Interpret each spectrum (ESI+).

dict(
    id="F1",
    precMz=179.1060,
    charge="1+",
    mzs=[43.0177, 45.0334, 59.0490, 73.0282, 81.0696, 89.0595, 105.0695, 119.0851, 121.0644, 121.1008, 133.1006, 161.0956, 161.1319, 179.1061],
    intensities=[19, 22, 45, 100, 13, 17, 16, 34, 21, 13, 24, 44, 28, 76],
    label=["C2H3O+", "C2H5O+", "C3H7O+", "C3H5O2+", "C6H9+", "", "C8H9+", "C9H11+", "C8H9O+", "C9H13+", "C10H13+", "C11H13O+", "", "precursor"]
)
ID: Ion formula C11H15O2+; adduct and structure open. Estimated probability 1.00. Elutes at 14 s.

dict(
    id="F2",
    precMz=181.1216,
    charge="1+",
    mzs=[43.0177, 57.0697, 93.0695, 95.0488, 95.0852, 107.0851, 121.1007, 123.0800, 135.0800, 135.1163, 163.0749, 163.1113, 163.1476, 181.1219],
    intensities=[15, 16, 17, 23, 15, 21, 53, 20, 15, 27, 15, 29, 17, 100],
    label=["C2H3O+", "C4H9+", "C7H9+", "C6H7O+", "C7H11+", "C8H11+", "C9H13+", "C8H11O+", "C9H11O+", "C10H15+", "", "C11H15O+", "", "precursor"]
)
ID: Ion C11H17O2+, likely [M+H]+ of C11H16O2; structure open. Estimated probability 1.00. Elutes at 14 s.
Candidates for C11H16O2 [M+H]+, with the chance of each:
Dihydroactinidiolide, CC1(C)CCCC2(C)OC(=O)C=C12, p=0.16
CC1=C(C)C2(C)CC(=O)OC2(C)C1, p=0.04
5-(but-3-en-1-yl)-3-propylfuran-2(5H)-one, C=CCCC1C=C(CCC)C(=O)O1, p=0.03
3a,5,5-trimethyl-4,7a-dihydro-3H-1-benzofuran-2-one, CC1(C)C=CC2OC(=O)CC2(C)C1, p=0.03
not listed, p=0.74

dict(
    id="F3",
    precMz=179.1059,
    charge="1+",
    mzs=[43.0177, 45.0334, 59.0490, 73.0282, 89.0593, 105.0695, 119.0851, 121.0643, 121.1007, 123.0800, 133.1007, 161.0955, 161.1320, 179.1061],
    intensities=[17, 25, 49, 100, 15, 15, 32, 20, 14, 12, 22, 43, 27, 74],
    label=["C2H3O+", "C2H5O+", "C3H7O+", "C3H5O2+", "", "C8H9+", "C9H11+", "C8H9O+", "C9H13+", "C8H11O+", "C10H13+", "C11H13O+", "", "precursor"]
)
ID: Ion formula C11H15O2+; adduct and structure open. Estimated probability 1.00. Elutes at 15 s.

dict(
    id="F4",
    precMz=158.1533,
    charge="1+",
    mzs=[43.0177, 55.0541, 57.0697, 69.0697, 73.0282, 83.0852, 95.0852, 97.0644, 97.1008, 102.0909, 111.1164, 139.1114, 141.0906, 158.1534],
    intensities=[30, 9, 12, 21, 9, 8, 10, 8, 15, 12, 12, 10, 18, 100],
    label=["C2H3O+", "C4H7+", "C4H9+", "C5H9+", "", "C6H11+", "C7H11+", "", "C7H13+", "C5H12NO+", "C8H15+", "", "", "precursor"]
)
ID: Ion C9H20NO+, likely [M+H]+ of C9H19NO; structure open. Estimated probability 0.98. Elutes at 15 s.

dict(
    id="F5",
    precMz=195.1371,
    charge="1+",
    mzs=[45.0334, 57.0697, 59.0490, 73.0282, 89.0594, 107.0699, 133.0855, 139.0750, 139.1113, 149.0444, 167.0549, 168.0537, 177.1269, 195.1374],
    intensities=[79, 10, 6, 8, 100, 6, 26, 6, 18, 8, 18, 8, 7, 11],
    label=["C2H5O+", "C4H9+", "C3H7O+", "C3H5O2+", "", "", "", "C8H11O2+", "C9H15O+", "", "", "", "C12H17O+", "precursor"]
)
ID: Ion C12H19O2+, likely [M+H]+ of C12H18O2; structure open. Estimated probability 0.94. Elutes at 15 s.

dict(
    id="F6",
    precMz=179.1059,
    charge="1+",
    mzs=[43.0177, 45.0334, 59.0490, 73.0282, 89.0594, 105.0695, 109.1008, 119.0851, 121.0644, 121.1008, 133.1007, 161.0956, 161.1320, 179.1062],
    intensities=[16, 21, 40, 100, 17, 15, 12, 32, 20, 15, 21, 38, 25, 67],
    label=["C2H3O+", "C2H5O+", "C3H7O+", "C3H5O2+", "", "C8H9+", "C8H13+", "C9H11+", "C8H9O+", "C9H13+", "C10H13+", "C11H13O+", "", "precursor"]
)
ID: Ion formula C11H15O2+; adduct and structure open. Estimated probability 1.00. Elutes at 15 s.

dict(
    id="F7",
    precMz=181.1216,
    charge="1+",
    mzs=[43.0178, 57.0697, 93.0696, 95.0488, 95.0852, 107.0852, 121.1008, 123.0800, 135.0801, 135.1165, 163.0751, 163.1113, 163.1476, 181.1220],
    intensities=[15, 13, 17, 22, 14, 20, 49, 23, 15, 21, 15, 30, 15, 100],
    label=["C2H3O+", "C4H9+", "C7H9+", "C6H7O+", "C7H11+", "C8H11+", "C9H13+", "C8H11O+", "C9H11O+", "C10H15+", "", "C11H15O+", "", "precursor"]
)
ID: Ion formula C11H17O2+; adduct and structure open. Estimated probability 1.00. Elutes at 15 s.

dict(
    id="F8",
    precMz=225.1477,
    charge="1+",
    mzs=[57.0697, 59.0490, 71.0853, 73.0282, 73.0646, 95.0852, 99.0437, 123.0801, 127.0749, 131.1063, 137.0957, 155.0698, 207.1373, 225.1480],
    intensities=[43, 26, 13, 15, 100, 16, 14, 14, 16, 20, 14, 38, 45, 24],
    label=["C4H9+", "C3H7O+", "C5H11+", "C3H5O2+", "C4H9O+", "C7H11+", "C5H7O2+", "C8H11O+", "C7H11O2+", "C7H15O2+", "C9H13O+", "C8H11O3+", "C13H19O2+", "precursor"]
)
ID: Ion formula C13H21O3+; adduct and structure open. Estimated probability 1.00. Elutes at 15 s.

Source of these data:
Organism or sample type: Archangium primigenium
MS platform: Orbitrap Fusion
Sample: method: Orbitrap Fusion
Title: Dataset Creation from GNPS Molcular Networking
Tags: Archangium
Accession: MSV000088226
